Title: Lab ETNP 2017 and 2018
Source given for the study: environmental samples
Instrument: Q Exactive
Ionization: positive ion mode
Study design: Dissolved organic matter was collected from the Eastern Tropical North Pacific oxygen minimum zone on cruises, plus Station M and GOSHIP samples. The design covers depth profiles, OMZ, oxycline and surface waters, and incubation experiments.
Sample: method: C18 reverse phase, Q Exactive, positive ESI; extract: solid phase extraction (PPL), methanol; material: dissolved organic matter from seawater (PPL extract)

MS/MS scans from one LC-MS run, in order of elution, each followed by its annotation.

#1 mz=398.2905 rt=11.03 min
{"peak_list": [[117.0548, 1.00, "C5H9O3+"], [255.1231, 0.34, "C13H19O5+"], [85.1014, 0.14, "C6H13+"], [149.0964, 0.12, "C10H13O+"], [177.0913, 0.12, "C11H13O2+"], [121.0648, 0.07, "C8H9O+"], [133.0647, 0.06, "C9H9O+"], [135.0810, 0.05, "C9H11O+"], [345.2795, 0.04], [149.0236, 0.04], [165.0914, 0.04], [121.1013, 0.03], [247.2069, 0.03], [105.0701, 0.02], [349.2372, 0.02], [109.1011, 0.02], [123.0807, 0.02], [363.2867, 0.02]]}
Result: Ion C22H40NO5+, likely [M+NH4]+ of C22H36O5; structure open.

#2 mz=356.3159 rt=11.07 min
{"peak_list": [[212.2011, 1.00, "C13H26NO+"], [228.1962, 0.81, "C13H26NO2+"], [127.1118, 0.68, "C8H15O+"], [175.1483, 0.63, "C13H19+"], [109.1013, 0.60, "C8H13+"], [95.0856, 0.54, "C7H11+"], [193.1589, 0.38, "C13H21O+"], [177.1640, 0.27, "C13H21+"], [97.1013, 0.27, "C7H13+"], [83.0857, 0.27, "C6H11+"], [356.3169, 0.24, "C21H42NO3+ precursor"], [81.0701, 0.24, "C6H9+"], [111.1169, 0.22, "C8H15+"], [195.1746, 0.21, "C13H23O+"], [211.1694, 0.16, "C13H23O2+"], [133.1013, 0.15, "C10H13+"], [339.2898, 0.14, "C21H39O3+"], [121.1014, 0.14, "C9H13+"], [135.1168, 0.13, "C10H15+"], [119.0856, 0.11, "C9H11+"], [97.0650, 0.11, "C6H9O+"], [111.0806, 0.11, "C7H11O+"], [321.2786, 0.10, "C21H37O2+"], [284.2591, 0.10, "C17H34NO2+"], [151.1481, 0.09, "C11H19+"], [107.0856, 0.09, "C8H11+"], [147.1169, 0.08, "C11H15+"], [149.1327, 0.08, "C11H17+"], [229.1796, 0.08, "C13H25O3+"], [93.0699, 0.08, "C7H9+"], [129.1274, 0.07, "C8H17O+"], [123.1168, 0.07, "C9H15+"], [137.0962, 0.06, "C9H13O+"], [230.2122, 0.06, "C13H28NO2+"], [210.1850, 0.05, "C13H24NO+"], [145.1224, 0.05, "C8H17O2+"]]}
Result: Composition C21H42NO3+; not identified further.

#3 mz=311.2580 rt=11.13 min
{"peak_list": [[279.2323, 1.00, "C18H31O2+"], [251.2375, 0.38, "C17H31O+"], [95.0856, 0.37, "C7H11+"], [167.1069, 0.31, "C10H15O2+"], [81.0701, 0.30, "C6H9+"], [121.1012, 0.25, "C9H13+"], [109.1014, 0.25, "C8H13+"], [183.1383, 0.24, "C11H19O2+"], [223.1692, 0.22, "C14H23O2+"], [107.0857, 0.19, "C8H11+"], [123.1169, 0.18, "C9H15+"], [141.1276, 0.17, "C9H17O+"], [93.0701, 0.17, "C7H9+"], [135.1169, 0.14, "C10H15+"], [153.1275, 0.13, "C10H17O+"], [83.0858, 0.13, "C6H11+"], [137.1326, 0.08, "C10H17+"], [261.2214, 0.08, "C18H29O+"], [169.1223, 0.08, "C10H17O2+"], [153.0915, 0.07, "C9H13O2+"], [195.1740, 0.07, "C13H23O+"], [123.0806, 0.07, "C8H11O+"], [139.1117, 0.07, "C9H15O+"], [85.0650, 0.07, "C5H9O+"], [97.0648, 0.06, "C6H9O+"], [149.1328, 0.06, "C11H17+"], [79.0545, 0.06, "C6H7+"], [149.0961, 0.06, "C10H13O+"], [145.1012, 0.05, "C11H13+"], [97.1011, 0.05, "C7H13+"], [209.1544, 0.05, "C13H21O2+"], [169.1594, 0.05, "C11H21O+"], [173.1325, 0.05], [243.2114, 0.05, "C18H27+"], [119.0861, 0.05, "C9H11+"], [91.0545, 0.04, "C7H7+"]]}
Result: Ion C19H35O3+, likely [M+H]+ of C19H34O3; structure open.

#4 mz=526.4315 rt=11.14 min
{"peak_list": [[89.0599, 1.00], [133.0861, 0.52], [85.1014, 0.19, "C6H13+"], [177.1120, 0.18], [509.4050, 0.12, "C27H57O8+"], [327.2026, 0.08, "C14H31O8+"], [97.1014, 0.06, "C7H13+"], [315.2887, 0.06], [95.0858, 0.06, "C7H11+"], [123.1169, 0.05, "C9H15+"], [109.1014, 0.05, "C8H13+"], [87.0438, 0.05, "C4H7O2+"], [111.1167, 0.05, "C8H15+"], [161.1321, 0.05, "C12H17+"], [107.0858, 0.04, "C8H11+"], [271.2638, 0.04, "C17H35O2+"], [239.1474, 0.04], [502.1546, 0.03], [283.1756, 0.03], [117.0913, 0.03], [446.9728, 0.03], [157.1016, 0.03], [123.0584, 0.03], [123.0810, 0.03], [126.9651, 0.03], [116.8845, 0.03], [81.0702, 0.03], [161.1180, 0.03], [93.0703, 0.03]]}
Result: Ion C27H60NO8+, likely [M+NH4]+ of C27H56O8; structure open.
Ranked candidates for C27H56O8 [M+NH4]+: CCCCCCCCCCCCCOCCOCCOCCOCCOCCOCCOCCO: 19% | CCCCCCCCCCCC(C)OCCOCCOCCOCCOCCOCCOCCO (in silico): 10% | not listed: 71%

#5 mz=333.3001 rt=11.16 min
{"peak_list": [[85.1014, 1.00, "C6H13+"], [89.0599, 0.86], [151.0967, 0.25, "C6H15O4+"], [117.0913, 0.18, "C6H13O2+"], [133.0865, 0.14], [83.0857, 0.07, "C6H11+"], [99.1170, 0.07, "C7H15+"], [141.1642, 0.07, "C10H21+"], [301.2165, 0.06], [111.1169, 0.06, "C8H15+"], [95.0856, 0.06, "C7H11+"], [107.0857, 0.05, "C8H11+"], [109.1014, 0.05, "C8H13+"], [97.1013, 0.05, "C7H13+"], [91.0542, 0.05, "C7H7+"], [273.2186, 0.04], [105.0704, 0.04, "C8H9+"], [107.0704, 0.04], [121.1014, 0.03], [185.1315, 0.03], [199.2059, 0.03], [130.9933, 0.03], [119.0859, 0.03], [142.8183, 0.02]]}
Result: Composition C19H41O4+; not identified further.

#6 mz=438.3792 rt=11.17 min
{"peak_list": [[89.0598, 1.00], [133.0860, 0.60], [421.3533, 0.26, "C23H49O6+"], [239.1494, 0.23, "C10H23O6+"], [85.1013, 0.16, "C6H13+"], [177.1121, 0.10], [271.2638, 0.04], [97.1012, 0.04], [151.0969, 0.04], [107.0704, 0.03], [195.1227, 0.03], [121.1014, 0.03], [179.1060, 0.03], [111.1168, 0.03], [83.0857, 0.02], [130.0869, 0.02], [123.1175, 0.02], [97.0649, 0.02], [134.8767, 0.02]]}
Result: Ion C23H52NO6+, likely [M+NH4]+ of C23H48O6; structure open. Class: Organooxygen compounds.
Ranked candidates for C23H48O6 [M+NH4]+: 2-[2-[2-[2-(2-tridecoxyethoxy)ethoxy]ethoxy]ethoxy]ethanol, CCCCCCCCCCCCCOCCOCCOCCOCCOCCO: 30% | not listed: 70%

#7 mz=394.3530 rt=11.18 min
{"peak_list": [[89.0599, 1.00], [195.1230, 0.42, "C8H19O5+"], [133.0861, 0.40], [377.3261, 0.34, "C21H45O5+"], [85.1014, 0.17, "C6H13+"], [177.1125, 0.11], [107.0707, 0.10, "C4H11O3+"], [265.1440, 0.08], [151.0970, 0.06, "C6H15O4+"], [271.2631, 0.04], [97.1012, 0.03], [111.1169, 0.03], [109.1007, 0.02], [130.0861, 0.02], [83.0856, 0.02], [324.8390, 0.02]]}
Result: Ion C21H48NO5+, likely [M+NH4]+ of C21H44O5; structure open.
Ranked candidates for C21H44O5 [M+NH4]+: 2-[2-[2-(2-tridecoxyethoxy)ethoxy]ethoxy]ethanol, CCCCCCCCCCCCCOCCOCCOCCOCCO: 13% | 2-[2-[2-(2-tridecan-7-yloxyethoxy)ethoxy]ethoxy]ethanol, CCCCCCC(CCCCCC)OCCOCCOCCOCCO: 6% | CCCCCCCCCCCC(C)OCCOCCOCCOCCO (in silico): 4% | not listed: 77%

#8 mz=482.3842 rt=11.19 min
{"peak_list": [[242.2118, 1.00, "C14H28NO2+"], [210.1855, 0.86, "C13H24NO+"], [450.3588, 0.20, "C27H48NO4+"], [95.0857, 0.12, "C7H11+"], [163.1486, 0.08, "C12H19+"], [418.3328, 0.08, "C26H44NO3+"], [89.0599, 0.08], [81.0703, 0.08, "C6H9+"], [109.1014, 0.06, "C8H13+"], [121.1015, 0.05, "C9H13+"], [107.0858, 0.05, "C8H11+"], [133.1015, 0.04], [123.1169, 0.04], [133.0860, 0.04], [131.0858, 0.04], [173.1328, 0.03], [97.1011, 0.03], [147.1176, 0.03], [482.3899, 0.03, "C28H52NO5+ precursor"], [226.1809, 0.03], [175.1481, 0.03], [191.1428, 0.03], [123.0810, 0.03], [119.0859, 0.02], [111.1165, 0.02], [180.1747, 0.02], [149.1332, 0.02], [83.0855, 0.02], [224.2017, 0.02], [283.1736, 0.02], [93.0702, 0.02], [363.7962, 0.02], [161.1326, 0.02]]}
Result: Composition C28H52NO5+; not identified further.

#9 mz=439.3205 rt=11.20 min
{"peak_list": [[353.2477, 1.00, "C24H33O2+"], [439.3216, 0.54, "C29H43O3+ precursor"], [297.1855, 0.22, "C20H25O2+"], [109.1017, 0.18, "C8H13+"], [195.1387, 0.09, "C12H19O2+"], [149.1329, 0.08, "C11H17+"], [95.0856, 0.08, "C7H11+"], [196.1699, 0.07], [139.0753, 0.07, "C8H11O2+"], [229.2004, 0.07], [213.1274, 0.06, "C15H17O+"], [327.1962, 0.06, "C21H27O3+"], [228.1962, 0.06], [119.0855, 0.05, "C9H11+"], [133.1014, 0.05, "C10H13+"], [107.0856, 0.05, "C8H11+"], [81.0699, 0.05, "C6H9+"], [151.1483, 0.05, "C11H19+"], [243.1389, 0.05, "C16H19O2+"], [242.2127, 0.05], [177.1652, 0.04], [121.1009, 0.04, "C9H13+"], [271.1315, 0.04], [421.2745, 0.04], [215.2193, 0.04], [133.0864, 0.04], [269.1887, 0.04], [103.1428, 0.03], [78.9731, 0.03]]}
Result: Composition C29H43O3+; not identified further.

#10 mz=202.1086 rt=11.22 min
{"peak_list": [[161.0824, 1.00, "C8H9N4+"], [202.1091, 0.24, "C10H12N5+ precursor"], [120.0558, 0.24, "C6H6N3+"], [179.0929, 0.16], [93.0449, 0.08, "C5H5N2+"], [79.0293, 0.07, "C4H3N2+"], [134.0711, 0.05, "C7H8N3+"], [121.0638, 0.05], [175.0978, 0.03], [138.0663, 0.03], [162.0903, 0.02], [119.0603, 0.02]]}
Result: Composition C10H12N5+; not identified further.

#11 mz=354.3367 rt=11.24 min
{"peak_list": [[97.1013, 1.00, "C7H13+"], [83.0858, 0.77, "C6H11+"], [95.0856, 0.63, "C7H11+"], [111.1170, 0.59, "C8H15+"], [81.0701, 0.56, "C6H9+"], [319.2999, 0.44, "C22H39O+"], [109.1013, 0.42, "C8H13+"], [354.3373, 0.33, "C22H44NO2+ precursor"], [123.1170, 0.24, "C9H15+"], [125.1327, 0.22, "C9H17+"], [301.2890, 0.18, "C22H37+"], [337.3111, 0.17, "C22H41O2+"], [85.1014, 0.17, "C6H13+"], [135.1168, 0.15, "C10H15+"], [121.1012, 0.15, "C9H13+"], [175.1483, 0.15, "C13H19+"], [309.3151, 0.14, "C21H41O+"], [95.0160, 0.14], [149.1327, 0.14, "C11H17+"], [137.1322, 0.13, "C10H17+"], [141.1275, 0.13, "C9H17O+"], [147.1166, 0.12, "C11H15+"], [161.1329, 0.11, "C12H17+"], [133.1012, 0.10, "C10H13+"], [155.1431, 0.10, "C10H19O+"], [107.0858, 0.10, "C8H11+"], [203.1803, 0.10], [125.0963, 0.09, "C8H13O+"], [165.1276, 0.08, "C11H17O+"], [79.0214, 0.08], [151.1485, 0.08, "C11H19+"], [189.1641, 0.08, "C14H21+"], [193.1592, 0.08, "C13H21O+"], [119.0858, 0.08, "C9H11+"], [93.0369, 0.08], [291.3051, 0.08, "C21H39+"]]}
Result: Composition C22H44NO2+; not identified further.

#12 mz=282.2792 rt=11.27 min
{"peak_list": [[282.2796, 1.00, "C18H36NO+ precursor"], [83.0857, 0.47, "C6H11+"], [97.1013, 0.44, "C7H13+"], [247.2426, 0.37, "C18H31+"], [265.2533, 0.32, "C18H33O+"], [95.0856, 0.31, "C7H11+"], [135.1170, 0.29, "C10H15+"], [81.0701, 0.25, "C6H9+"], [111.1169, 0.23, "C8H15+"], [109.1014, 0.18, "C8H13+"], [149.1327, 0.18, "C11H17+"], [114.0915, 0.18, "C6H12NO+"], [121.1013, 0.17, "C9H13+"], [100.0759, 0.15, "C5H10NO+"], [97.0651, 0.14, "C6H9O+"], [107.0857, 0.14, "C8H11+"], [93.0700, 0.13, "C7H9+"], [111.0805, 0.12, "C7H11O+"], [128.1073, 0.12, "C7H14NO+"], [123.1170, 0.11, "C9H15+"], [125.0965, 0.10, "C8H13O+"], [163.1485, 0.10], [86.0603, 0.09, "C4H8NO+"], [85.1014, 0.09, "C6H13+"], [177.1645, 0.07], [139.1120, 0.07, "C9H15O+"], [142.1231, 0.07, "C8H16NO+"], [125.1324, 0.07, "C9H17+"], [137.1325, 0.07, "C10H17+"], [156.1387, 0.05, "C9H18NO+"], [151.1487, 0.05, "C11H19+"], [191.1796, 0.04], [79.0544, 0.04, "C6H7+"], [205.1958, 0.03, "C15H25+"], [212.2015, 0.03, "C13H26NO+"], [165.1640, 0.03, "C12H21+"]]}
Result: Composition C18H36NO+; not identified further. Possibly formed in the source.

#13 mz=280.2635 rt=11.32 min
{"peak_list": [[95.0857, 1.00, "C7H11+"], [81.0701, 0.89, "C6H9+"], [109.1014, 0.71, "C8H13+"], [263.2375, 0.63, "C18H31O+"], [245.2272, 0.62, "C18H29+"], [83.0858, 0.61, "C6H11+"], [280.2634, 0.50, "C18H34NO+ precursor"], [133.1012, 0.44, "C10H13+"], [97.1012, 0.41, "C7H13+"], [123.1169, 0.38, "C9H15+"], [220.0606, 0.31], [121.1014, 0.30, "C9H13+"], [107.0856, 0.30, "C8H11+"], [147.1165, 0.29, "C11H15+"], [119.0858, 0.26, "C9H11+"], [93.0699, 0.25, "C7H9+"], [135.1169, 0.21, "C10H15+"], [161.1331, 0.21], [114.0915, 0.19, "C6H12NO+"], [163.1484, 0.18, "C12H19+"], [137.1326, 0.17, "C10H17+"], [219.0569, 0.17], [165.1640, 0.16, "C12H21+"], [100.0758, 0.16, "C5H10NO+"], [128.1071, 0.16, "C7H14NO+"], [179.1797, 0.16, "C13H23+"], [175.1484, 0.16], [97.0648, 0.16, "C6H9O+"], [91.0544, 0.15, "C7H7+"], [111.0806, 0.15, "C7H11O+"], [105.0701, 0.15, "C8H9+"], [79.0545, 0.12, "C6H7+"], [149.1323, 0.12, "C11H17+"], [111.1168, 0.10, "C8H15+"], [137.0965, 0.10, "C9H13O+"], [189.1635, 0.10]]}
Result: Composition C18H34NO+; not identified further.

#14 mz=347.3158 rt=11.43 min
{"peak_list": [[89.0599, 1.00], [151.0966, 0.29, "C6H15O4+"], [133.0859, 0.20], [85.1014, 0.16, "C6H13+"], [107.0704, 0.06, "C4H11O3+"], [97.1014, 0.03], [83.0858, 0.03], [119.0852, 0.03], [130.0862, 0.03], [193.9184, 0.03], [109.1018, 0.03], [99.1164, 0.02], [103.0668, 0.02], [95.0859, 0.02]]}
Result: Composition C20H43O4+; not identified further. Class: Organooxygen compounds.

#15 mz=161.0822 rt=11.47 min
{"peak_list": [[120.0558, 1.00, "C6H6N3+"], [161.0825, 0.66, "C8H9N4+ precursor"], [121.0637, 0.38, "C6H7N3+•"], [138.0664, 0.25], [79.0293, 0.16, "C4H3N2+"], [93.0449, 0.15, "C5H5N2+"], [134.0715, 0.08, "C7H8N3+"], [107.0606, 0.03]]}
Result: Composition C8H9N4+; not identified further.

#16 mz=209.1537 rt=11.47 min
{"peak_list": [[95.0856, 1.00, "C7H11+"], [81.0701, 0.97, "C6H9+"], [209.1543, 0.74, "C13H21O2+ precursor"], [173.1327, 0.61, "C13H17+"], [107.0857, 0.41, "C8H11+"], [93.0700, 0.36, "C7H9+"], [114.0915, 0.34], [131.0857, 0.29, "C10H11+"], [149.1327, 0.25, "C11H17+"], [149.0964, 0.24, "C10H13O+"], [79.0545, 0.22, "C6H7+"], [97.0649, 0.22, "C6H9O+"], [109.1012, 0.21, "C8H13+"], [191.1435, 0.21, "C13H19O+"], [166.1227, 0.20], [121.1013, 0.20, "C9H13+"], [147.1170, 0.17, "C11H15+"], [163.1483, 0.15, "C12H19+"], [98.0727, 0.15], [91.0543, 0.13, "C7H7+"], [111.0806, 0.13, "C7H11O+"], [150.0663, 0.12], [163.0980, 0.12], [174.1362, 0.12], [83.0858, 0.12, "C6H11+"], [94.0780, 0.12], [126.0916, 0.11], [192.1499, 0.10], [98.0601, 0.10], [105.0701, 0.10, "C8H9+"], [150.1027, 0.10], [163.1123, 0.10, "C11H15O+"], [145.1012, 0.09, "C11H13+"], [135.1173, 0.08, "C10H15+"], [83.0494, 0.08, "C5H7O+"], [109.0646, 0.07, "C7H9O+"]]}
Result: Composition C13H21O2+; not identified further.

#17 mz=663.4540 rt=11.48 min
{"peak_list": [[495.2664, 1.00, "C30H40O4P+"], [439.2038, 0.57, "C26H32O4P+"], [551.3289, 0.53, "C34H48O4P+"], [383.1411, 0.38, "C22H24O4P+"], [607.3918, 0.33, "C38H56O4P+"], [327.0785, 0.24], [663.4542, 0.07, "C42H64O4P+ precursor"]]}
Result: Level 2: Tris(2,4-di-tert-butylphenyl)phosphate | C42H63O4P | [M+H]+ | CC(C)(C)c1ccc(OP(=O)(Oc2ccc(C(C)(C)C)cc2C(C)(C)C)Oc2ccc(C(C)(C)C)cc2C(C)(C)C)c(C(C)(C)C)c1

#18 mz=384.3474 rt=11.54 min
{"peak_list": [[338.3422, 1.00, "C22H44NO+"], [321.3155, 0.32, "C22H41O+"], [97.1014, 0.30, "C7H13+"], [83.0858, 0.29, "C6H11+"], [95.0856, 0.24, "C7H11+"], [303.3051, 0.22, "C22H39+"], [109.1015, 0.19, "C8H13+"], [81.0702, 0.17, "C6H9+"], [135.1169, 0.16, "C10H15+"], [111.1170, 0.16, "C8H15+"], [121.1014, 0.16, "C9H13+"], [114.0916, 0.13, "C6H12NO+"], [149.1330, 0.12, "C11H17+"], [107.0857, 0.10, "C8H11+"], [93.0702, 0.10, "C7H9+"], [123.1170, 0.09, "C9H15+"], [240.2329, 0.09, "C15H30NO+"], [100.0758, 0.09, "C5H10NO+"], [97.0650, 0.08, "C6H9O+"], [111.0804, 0.07, "C7H11O+"], [163.1485, 0.07, "C12H19+"], [85.1014, 0.07, "C6H13+"], [125.1326, 0.07, "C9H17+"], [256.2279, 0.07, "C15H30NO2+"], [128.1073, 0.06, "C7H14NO+"], [139.1121, 0.06, "C9H15O+"], [125.0963, 0.06, "C8H13O+"], [127.1122, 0.06, "C8H15O+"], [142.1233, 0.05, "C8H16NO+"], [137.1331, 0.05, "C10H17+"], [156.1384, 0.04, "C9H18NO+"], [191.1800, 0.04], [205.1955, 0.04], [86.0604, 0.04], [167.1436, 0.03], [203.1802, 0.03]]}
Result: Ion C23H46NO3+, likely [M+H]+ of C23H45NO3; structure open.
Ranked candidates for C23H45NO3 [M+H]+: 23-amino-23-oxotricosanoic acid, NC(=O)CCCCCCCCCCCCCCCCCCCCCC(=O)O: 14% | not listed: 86%
